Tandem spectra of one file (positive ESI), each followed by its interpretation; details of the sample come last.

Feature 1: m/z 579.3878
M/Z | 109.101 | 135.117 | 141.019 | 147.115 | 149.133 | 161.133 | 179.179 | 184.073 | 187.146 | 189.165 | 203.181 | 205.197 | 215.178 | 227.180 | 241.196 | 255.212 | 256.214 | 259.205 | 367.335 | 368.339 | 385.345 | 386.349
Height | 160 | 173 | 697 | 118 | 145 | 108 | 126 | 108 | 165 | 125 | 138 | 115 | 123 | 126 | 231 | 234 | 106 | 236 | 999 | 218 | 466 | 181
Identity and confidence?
Ion formula C33H55O8+; adduct and structure open. Likely class: Steroids and steroid derivatives. Confidence 0.99. RT 235 s.
Assigned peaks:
- 385.345 C27H45O+
- 367.335 C27H43+
- 259.205 C18H27O+
- 241.196 C18H25+
- 184.073 C9H12O4+•
- 179.179 C13H23+
- 161.133 C12H17+
- 135.117 C10H15+
- 109.101 C8H13+

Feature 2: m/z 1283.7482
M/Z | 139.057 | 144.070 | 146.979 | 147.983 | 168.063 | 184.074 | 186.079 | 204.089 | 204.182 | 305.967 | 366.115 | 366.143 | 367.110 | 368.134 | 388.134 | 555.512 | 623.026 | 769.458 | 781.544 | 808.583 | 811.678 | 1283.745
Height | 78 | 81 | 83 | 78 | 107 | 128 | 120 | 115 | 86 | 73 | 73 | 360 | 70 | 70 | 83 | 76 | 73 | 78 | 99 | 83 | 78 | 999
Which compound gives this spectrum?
Unknown. RT 360 s.

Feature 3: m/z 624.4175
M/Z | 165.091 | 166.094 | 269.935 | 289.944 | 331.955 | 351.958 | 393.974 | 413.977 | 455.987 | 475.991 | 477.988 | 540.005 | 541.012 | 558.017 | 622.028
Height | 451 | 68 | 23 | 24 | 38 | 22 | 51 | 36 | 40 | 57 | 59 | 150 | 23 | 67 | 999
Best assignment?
Unknown. RT 288 s.

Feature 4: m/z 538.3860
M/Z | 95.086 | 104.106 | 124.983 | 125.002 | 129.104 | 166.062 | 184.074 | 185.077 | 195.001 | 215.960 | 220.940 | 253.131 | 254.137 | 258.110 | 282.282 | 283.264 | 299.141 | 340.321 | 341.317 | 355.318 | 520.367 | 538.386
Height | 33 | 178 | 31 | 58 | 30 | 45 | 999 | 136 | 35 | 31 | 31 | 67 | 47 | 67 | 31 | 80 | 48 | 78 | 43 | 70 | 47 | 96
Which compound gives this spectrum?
Level 3: LPC 19:0 | C27H56NO7P | [M+H]+. Branching and the place of the chain on the backbone are not determined. RT 272 s.
Assigned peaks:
- 538.386 C27H57NO7P+ (precursor)
- 355.318 C22H43O3+
- 340.321 C21H42NO2+
- 258.110 C8H21NO6P+
- 254.137 C13H20NO4+
- 184.074 C5H15NO4P+
- 166.062 C5H13NO3P+
- 104.106 C5H14NO+

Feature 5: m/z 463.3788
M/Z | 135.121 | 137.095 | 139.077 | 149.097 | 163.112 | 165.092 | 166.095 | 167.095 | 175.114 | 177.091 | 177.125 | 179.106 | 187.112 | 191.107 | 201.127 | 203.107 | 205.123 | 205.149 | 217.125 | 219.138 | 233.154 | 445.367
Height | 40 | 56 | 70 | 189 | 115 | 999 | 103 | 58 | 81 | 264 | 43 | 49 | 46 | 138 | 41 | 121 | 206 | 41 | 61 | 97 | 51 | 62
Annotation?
C29H51O4+; most likely C29H50O4 as [M+H]+. No structure assigned. Likely class: Prenol lipids. Confidence 0.95. RT 362 s.
Assigned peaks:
- 445.367 C29H49O3+ (H2O lost)
- 233.154 C15H21O2+
- 219.138 C14H19O2+
- 205.123 C13H17O2+
- 201.127 C14H17O+
- 191.107 C12H15O2+
- 187.112 C13H15O+
- 179.106 C11H15O2+
- 177.091 C11H13O2+
- 165.092 C10H13O2+
- 163.112 C11H15O+
Ranked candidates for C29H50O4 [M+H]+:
- Cc1c(C)c2c(c(C)c1O)CCC(C)(CCCC(C)CCCC(C)(O)CCCC(C)(C)O)O2: 0.22
- Cc1c(C)c2c(c(C)c1O)CCC(C)(CCCC(C)CC(O)CC(C)CCCC(C)(C)O)O2: 0.05
- CC1=C(C)C(=O)C(CCC(C)(O)CCCC(C)CCCC(C)CCCC(C)CO)=C(C)C1=O: 0.04
- not listed: 0.69

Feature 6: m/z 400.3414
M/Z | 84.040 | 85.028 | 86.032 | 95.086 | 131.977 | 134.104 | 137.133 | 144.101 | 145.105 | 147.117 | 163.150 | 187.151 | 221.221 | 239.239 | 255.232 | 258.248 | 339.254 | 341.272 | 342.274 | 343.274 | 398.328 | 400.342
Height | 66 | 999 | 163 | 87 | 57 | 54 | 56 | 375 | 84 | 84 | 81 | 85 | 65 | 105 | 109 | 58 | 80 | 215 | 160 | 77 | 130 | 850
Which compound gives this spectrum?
Ion formula C23H46NO4+; adduct and structure open. Likely class: Fatty Acyls. Confidence 1.00. RT 231 s.
Assigned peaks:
- 400.342 C23H46NO4+ (precursor)
- 255.232 C16H31O2+
- 147.117 C11H15+
- 144.101 C7H14NO2+
- 137.133 C10H17+
- 95.086 C7H11+
- 85.028 C4H5O2+

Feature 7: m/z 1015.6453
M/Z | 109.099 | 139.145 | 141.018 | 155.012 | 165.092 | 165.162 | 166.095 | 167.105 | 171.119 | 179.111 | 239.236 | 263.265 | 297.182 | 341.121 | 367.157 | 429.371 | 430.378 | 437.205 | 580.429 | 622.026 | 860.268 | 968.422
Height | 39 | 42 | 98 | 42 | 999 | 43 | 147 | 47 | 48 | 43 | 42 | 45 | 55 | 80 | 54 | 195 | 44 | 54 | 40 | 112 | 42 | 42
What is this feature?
Unknown. RT 280 s.

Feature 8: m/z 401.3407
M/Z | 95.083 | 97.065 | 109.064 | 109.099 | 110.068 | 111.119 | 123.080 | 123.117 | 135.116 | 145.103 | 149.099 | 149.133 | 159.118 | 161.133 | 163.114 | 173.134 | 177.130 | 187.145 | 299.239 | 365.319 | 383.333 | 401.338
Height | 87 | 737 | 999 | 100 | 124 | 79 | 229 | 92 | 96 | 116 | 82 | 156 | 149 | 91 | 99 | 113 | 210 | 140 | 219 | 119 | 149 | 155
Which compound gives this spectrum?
C27H45O2+; most likely C27H44O2 as [M+H]+. No structure assigned. Likely class: Steroids and steroid derivatives. Confidence 0.94. RT 345 s.
Assigned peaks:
- 401.338 C27H45O2+ (precursor)
- 365.319 C27H41+ (2 H2O lost)
- 161.133 C12H17+
- 149.133 C11H17+
- 123.117 C9H15+
- 123.080 C8H11O+
- 109.064 C7H9O+
- 97.065 C6H9O+
Ranked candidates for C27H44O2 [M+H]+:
- CC(C)CC(O)CC(C)C1CCC2C3CCC4=CC(=O)CCC4(C)C3CCC12C: 0.23
- 3-oxocholest-4-en-26-ol, CC(CO)CCCC(C)C1CCC2C3CCC4=CC(=O)CCC4(C)C3CCC12C: 0.08
- CC(CCCC(C)(C)O)C1CCC2C3CC=C4CC(=O)CCC4(C)C3CCC12C: 0.03
- not listed: 0.66

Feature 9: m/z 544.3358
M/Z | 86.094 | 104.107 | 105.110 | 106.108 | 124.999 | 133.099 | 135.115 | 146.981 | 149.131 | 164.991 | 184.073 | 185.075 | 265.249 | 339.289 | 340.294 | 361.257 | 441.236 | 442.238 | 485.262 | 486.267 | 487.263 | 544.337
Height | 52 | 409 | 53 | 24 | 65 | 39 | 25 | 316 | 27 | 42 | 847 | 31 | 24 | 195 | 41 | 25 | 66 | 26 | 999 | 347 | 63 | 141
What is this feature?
C26H52NNaO7P+; most likely C26H52NO7P as [M+Na]+. No structure assigned. Likely class: Glycerophospholipids. Confidence 0.99. RT 225 s.
Assigned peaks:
- 544.337 C26H52NNaO7P+ (precursor)
- 485.262 C23H43NaO7P+ (C3H9N lost)
- 441.236 C21H39NaO6P+
- 339.289 C21H39O3+
- 164.991 C2H7NaO5P+
- 146.981 C2H5NaO4P+
- 104.107 C5H14NO+

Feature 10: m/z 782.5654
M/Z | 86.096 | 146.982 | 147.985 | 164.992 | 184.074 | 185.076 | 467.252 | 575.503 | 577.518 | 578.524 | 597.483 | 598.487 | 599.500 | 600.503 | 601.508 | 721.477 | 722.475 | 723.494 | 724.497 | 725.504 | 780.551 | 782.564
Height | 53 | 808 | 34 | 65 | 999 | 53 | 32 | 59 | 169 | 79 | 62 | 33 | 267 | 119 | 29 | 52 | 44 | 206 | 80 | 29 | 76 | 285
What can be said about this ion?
Ion formula C42H82NNaO8P+; adduct and structure open. Likely class: Glycerophospholipids. Confidence 1.00. RT 319 s.
Assigned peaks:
- 782.564 C42H82NNaO8P+ (precursor)
- 723.494 C39H73NaO8P+ (C3H9N lost)
- 164.992 C2H7NaO5P+
- 146.982 C2H5NaO4P+
- 86.096 C5H12N+

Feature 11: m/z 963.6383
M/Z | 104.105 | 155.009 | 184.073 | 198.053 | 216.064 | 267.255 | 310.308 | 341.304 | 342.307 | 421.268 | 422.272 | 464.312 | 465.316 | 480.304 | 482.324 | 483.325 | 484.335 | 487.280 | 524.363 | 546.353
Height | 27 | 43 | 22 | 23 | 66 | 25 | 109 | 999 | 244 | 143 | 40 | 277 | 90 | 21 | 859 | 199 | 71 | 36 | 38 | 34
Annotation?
Ion formula C46H97N2O14P2+; adduct and structure open. Likely class: Glycerophospholipids. Confidence 0.95. RT 254 s.
Assigned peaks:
- 464.312 C23H47NO6P+
- 341.304 C21H41O3+
- 216.064 C12H10NO3+

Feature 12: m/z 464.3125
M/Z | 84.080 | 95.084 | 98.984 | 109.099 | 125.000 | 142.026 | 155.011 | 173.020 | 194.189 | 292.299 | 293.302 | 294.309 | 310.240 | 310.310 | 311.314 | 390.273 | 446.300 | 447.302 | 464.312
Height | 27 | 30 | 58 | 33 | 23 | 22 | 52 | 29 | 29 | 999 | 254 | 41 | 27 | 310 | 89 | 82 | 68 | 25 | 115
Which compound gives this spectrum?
C23H47NO6P+; most likely C23H46NO6P as [M+H]+. No structure assigned. Confidence 0.97. RT 233 s.
Assigned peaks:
- 464.312 C23H47NO6P+ (precursor)
- 446.300 C23H45NO5P+ (H2O lost)
- 310.310 C20H40NO+
- 292.299 C20H38N+
- 98.984 H4O4P+
Ranked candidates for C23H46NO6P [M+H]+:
- CCCCCC=CCC=CCCCCCCCCNCCOP(=O)(O)OCC(O)CO (in silico): 0.14
- not listed: 0.86

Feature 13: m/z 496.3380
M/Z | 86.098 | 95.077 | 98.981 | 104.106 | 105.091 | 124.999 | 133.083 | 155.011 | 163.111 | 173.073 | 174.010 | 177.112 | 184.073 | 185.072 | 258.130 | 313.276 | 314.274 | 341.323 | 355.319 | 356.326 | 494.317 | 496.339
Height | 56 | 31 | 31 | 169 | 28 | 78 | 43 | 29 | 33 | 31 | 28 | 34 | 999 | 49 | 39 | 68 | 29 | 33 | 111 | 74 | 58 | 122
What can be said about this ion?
Ion formula C24H51NO7P+; adduct and structure open. Likely class: Glycerophospholipids. Confidence 0.99. RT 268 s.
Assigned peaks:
- 496.339 C24H51NO7P+ (precursor)
- 355.319 C22H43O3+
- 184.073 C5H15NO4P+
- 124.999 C2H6O4P+
- 104.106 C5H14NO+

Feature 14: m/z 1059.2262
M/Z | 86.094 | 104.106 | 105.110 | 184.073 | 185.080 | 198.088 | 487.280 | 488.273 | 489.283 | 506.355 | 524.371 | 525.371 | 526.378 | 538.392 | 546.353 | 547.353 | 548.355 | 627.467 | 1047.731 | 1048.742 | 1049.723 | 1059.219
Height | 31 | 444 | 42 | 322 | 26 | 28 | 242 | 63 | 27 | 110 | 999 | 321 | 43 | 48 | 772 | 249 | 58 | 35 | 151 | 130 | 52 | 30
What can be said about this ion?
Unassigned. RT 261 s.

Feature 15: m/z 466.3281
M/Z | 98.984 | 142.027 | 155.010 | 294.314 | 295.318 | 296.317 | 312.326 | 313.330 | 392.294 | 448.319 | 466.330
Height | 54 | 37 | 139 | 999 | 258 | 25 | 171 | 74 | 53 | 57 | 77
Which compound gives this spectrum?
C23H49NO6P+; most likely C23H48NO6P as [M+H]+. No structure assigned. Likely class: Glycerophospholipids. Confidence 0.97. RT 265 s.
Assigned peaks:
- 466.330 C23H49NO6P+ (precursor)
- 448.319 C23H47NO5P+ (H2O lost)
- 392.294 C20H43NO4P+ (C3H6O2 lost)
- 312.326 C20H42NO+
- 294.314 C20H40N+
- 155.010 C3H8O5P+
- 98.984 H4O4P+
Ranked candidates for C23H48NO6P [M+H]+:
- CCCCCCCCC=CCCCCCCCCNCCOP(=O)(O)OCC(O)CO (in silico): 0.09
- not listed: 0.91

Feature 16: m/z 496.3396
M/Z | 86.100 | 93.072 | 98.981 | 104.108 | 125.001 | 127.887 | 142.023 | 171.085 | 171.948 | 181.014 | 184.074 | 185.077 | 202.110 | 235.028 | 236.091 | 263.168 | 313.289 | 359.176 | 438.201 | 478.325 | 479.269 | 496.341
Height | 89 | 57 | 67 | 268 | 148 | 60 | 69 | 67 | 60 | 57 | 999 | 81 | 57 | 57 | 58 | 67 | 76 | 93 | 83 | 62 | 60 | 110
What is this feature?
Fragments are those of a lysophosphatidylcholine. Mass fits LPC 16:0, C24H50NO7P, as [M+H]+. RT 309 s.
Assigned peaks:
- 496.341 C24H51NO7P+ (precursor)
- 313.289 C23H37+
- 184.074 C5H15NO4P+
- 104.108 C5H14NO+

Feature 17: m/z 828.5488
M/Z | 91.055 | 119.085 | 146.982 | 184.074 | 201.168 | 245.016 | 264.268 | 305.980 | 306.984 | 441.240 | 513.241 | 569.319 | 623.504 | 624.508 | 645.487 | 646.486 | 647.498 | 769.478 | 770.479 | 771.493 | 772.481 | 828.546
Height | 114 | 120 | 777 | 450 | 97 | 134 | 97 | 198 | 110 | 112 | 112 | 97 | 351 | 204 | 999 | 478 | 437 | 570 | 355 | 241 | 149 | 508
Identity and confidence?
Ion formula C46H80NNaO8P+; adduct and structure open. Likely class: Glycerophospholipids. Confidence 0.98. RT 338 s.
Assigned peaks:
- 828.546 C46H80NNaO8P+ (precursor)
- 771.493 C43H73NaO8P+ (C3H7N lost)
- 769.478 C43H71NaO8P+ (C3H9N lost)
- 623.504 C41H67O4+
- 569.319 C28H51NaO8P+
- 264.268 C18H34N+
- 146.982 C2H5NaO4P+
- 119.085 C9H11+
- 91.055 C7H7+

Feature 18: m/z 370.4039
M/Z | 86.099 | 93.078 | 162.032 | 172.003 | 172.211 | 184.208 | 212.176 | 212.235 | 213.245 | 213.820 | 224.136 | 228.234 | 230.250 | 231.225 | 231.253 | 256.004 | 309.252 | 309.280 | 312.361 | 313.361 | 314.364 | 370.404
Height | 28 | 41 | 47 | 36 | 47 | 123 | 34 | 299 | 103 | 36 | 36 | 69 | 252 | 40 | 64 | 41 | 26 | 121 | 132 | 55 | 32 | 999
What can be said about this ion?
No annotation. RT 270 s.

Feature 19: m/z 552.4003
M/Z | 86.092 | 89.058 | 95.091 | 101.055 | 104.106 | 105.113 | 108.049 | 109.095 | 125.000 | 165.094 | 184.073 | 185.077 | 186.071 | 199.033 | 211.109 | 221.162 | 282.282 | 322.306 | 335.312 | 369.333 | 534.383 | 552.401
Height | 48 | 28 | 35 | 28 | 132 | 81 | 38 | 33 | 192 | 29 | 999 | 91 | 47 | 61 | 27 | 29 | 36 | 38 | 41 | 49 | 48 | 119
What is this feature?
Lipid: LPC 20:0 (C28H58NO7P, [M+H]+). RT 307 s.
Assigned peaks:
- 552.401 C28H59NO7P+ (precursor)
- 184.073 C5H15NO4P+
- 125.000 C2H6O4P+

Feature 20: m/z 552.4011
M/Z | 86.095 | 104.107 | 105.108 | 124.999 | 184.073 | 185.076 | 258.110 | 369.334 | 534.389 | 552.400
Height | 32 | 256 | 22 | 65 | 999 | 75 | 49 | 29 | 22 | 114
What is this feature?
lysophosphatidylcholine; LPC 20:0; C28H58NO7P; [M+H]+. Branching and the place of the chain on the backbone are not determined. RT 275 s.
Assigned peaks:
- 552.400 C28H59NO7P+ (precursor)
- 258.110 C8H21NO6P+
- 184.073 C5H15NO4P+
- 124.999 C2H6O4P+
- 104.107 C5H14NO+

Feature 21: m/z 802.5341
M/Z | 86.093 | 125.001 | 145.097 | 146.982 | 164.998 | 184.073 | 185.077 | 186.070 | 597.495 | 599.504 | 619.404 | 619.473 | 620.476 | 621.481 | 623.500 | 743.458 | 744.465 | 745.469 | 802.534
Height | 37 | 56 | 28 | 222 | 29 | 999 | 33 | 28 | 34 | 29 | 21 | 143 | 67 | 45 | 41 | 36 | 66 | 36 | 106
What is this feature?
Ion formula C44H78NNaO8P+; adduct and structure open. Likely class: Glycerophospholipids. Confidence 0.94. RT 365 s.
Assigned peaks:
- 802.534 C44H78NNaO8P+ (precursor)
- 619.473 C41H63O4+
- 146.982 C2H5NaO4P+

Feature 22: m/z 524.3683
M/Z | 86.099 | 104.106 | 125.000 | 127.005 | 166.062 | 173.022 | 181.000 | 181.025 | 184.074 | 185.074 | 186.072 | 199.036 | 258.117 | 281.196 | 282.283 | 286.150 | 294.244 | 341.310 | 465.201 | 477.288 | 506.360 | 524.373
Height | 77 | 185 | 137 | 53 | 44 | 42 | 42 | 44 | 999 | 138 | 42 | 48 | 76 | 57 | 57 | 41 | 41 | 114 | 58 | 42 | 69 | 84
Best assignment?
Lipid: LPC 18:0 (C26H54NO7P, [M+H]+). RT 290 s.
Assigned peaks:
- 524.373 C26H55NO7P+ (precursor)
- 506.360 C26H53NO6P+ (H2O lost)
- 199.036 C5H12O6P+
- 184.074 C5H15NO4P+
- 166.062 C5H13NO3P+
- 125.000 C2H6O4P+
- 104.106 C5H14NO+

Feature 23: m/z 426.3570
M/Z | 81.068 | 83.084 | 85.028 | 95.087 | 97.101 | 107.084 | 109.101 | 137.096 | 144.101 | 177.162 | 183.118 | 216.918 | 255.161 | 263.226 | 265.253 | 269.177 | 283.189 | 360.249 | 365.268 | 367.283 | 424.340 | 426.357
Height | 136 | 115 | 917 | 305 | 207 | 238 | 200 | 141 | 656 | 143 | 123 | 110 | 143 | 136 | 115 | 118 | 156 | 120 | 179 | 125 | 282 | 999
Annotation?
Fragments are those of a acylcarnitine. Mass fits CAR 18:1, C25H47NO4, as [M+H]+. RT 241 s.
Assigned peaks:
- 426.357 C25H48NO4+ (precursor)
- 367.283 C22H39O4+ (C3H9N lost)
- 283.189 C16H27O4+
- 265.253 C18H33O+
- 144.101 C7H14NO2+
- 137.096 C9H13O+
- 109.101 C8H13+
- 97.101 C7H13+
- 85.028 C4H5O2+

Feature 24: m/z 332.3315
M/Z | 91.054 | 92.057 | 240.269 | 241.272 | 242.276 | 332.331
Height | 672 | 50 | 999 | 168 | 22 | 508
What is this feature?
Benzyl-dimethyl-tetradecylammonium, CCCCCCCCCCCCCC[N+](C)(C)Cc1ccccc1 or a close isomer (C23H42N, [M]+). Likely class: Benzene and substituted derivatives. Confidence 0.97. RT 249 s.
Assigned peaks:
- 332.331 C23H42N+ (precursor)
- 240.269 C16H34N+ (C7H8 lost)
- 91.054 C7H7+
Ranked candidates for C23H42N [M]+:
- Benzyl-dimethyl-tetradecylammonium, CCCCCCCCCCCCCC[N+](C)(C)Cc1ccccc1: 0.97
- not listed: 0.03

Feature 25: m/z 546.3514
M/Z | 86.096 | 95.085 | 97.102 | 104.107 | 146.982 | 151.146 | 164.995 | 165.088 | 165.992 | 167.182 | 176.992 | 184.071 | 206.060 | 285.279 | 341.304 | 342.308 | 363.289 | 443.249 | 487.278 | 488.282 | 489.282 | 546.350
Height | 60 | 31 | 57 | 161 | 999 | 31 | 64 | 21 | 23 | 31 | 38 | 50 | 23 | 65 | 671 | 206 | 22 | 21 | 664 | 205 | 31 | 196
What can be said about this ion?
[M+Na]+ of C26H54NO7P. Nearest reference: LPC 18:0; the fit is partial. The spectrum gives chain length, not branching or attachment site. RT 253 s.
Assigned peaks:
- 546.350 C26H54NNaO7P+ (precursor)
- 487.278 C23H45NaO7P+ (C3H9N lost)
- 341.304 C21H41O3+
- 176.992 C3H7NaO5P+
- 146.982 C2H5NaO4P+
- 104.107 C5H14NO+
- 95.085 C7H11+

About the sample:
Sample origin: Mus musculus
Mass spectrometer: impact
Genotype: ApoE knockout
Material: feces
Data set: ApoE-Knockout Mice Hypoxia Antibiotics
Repository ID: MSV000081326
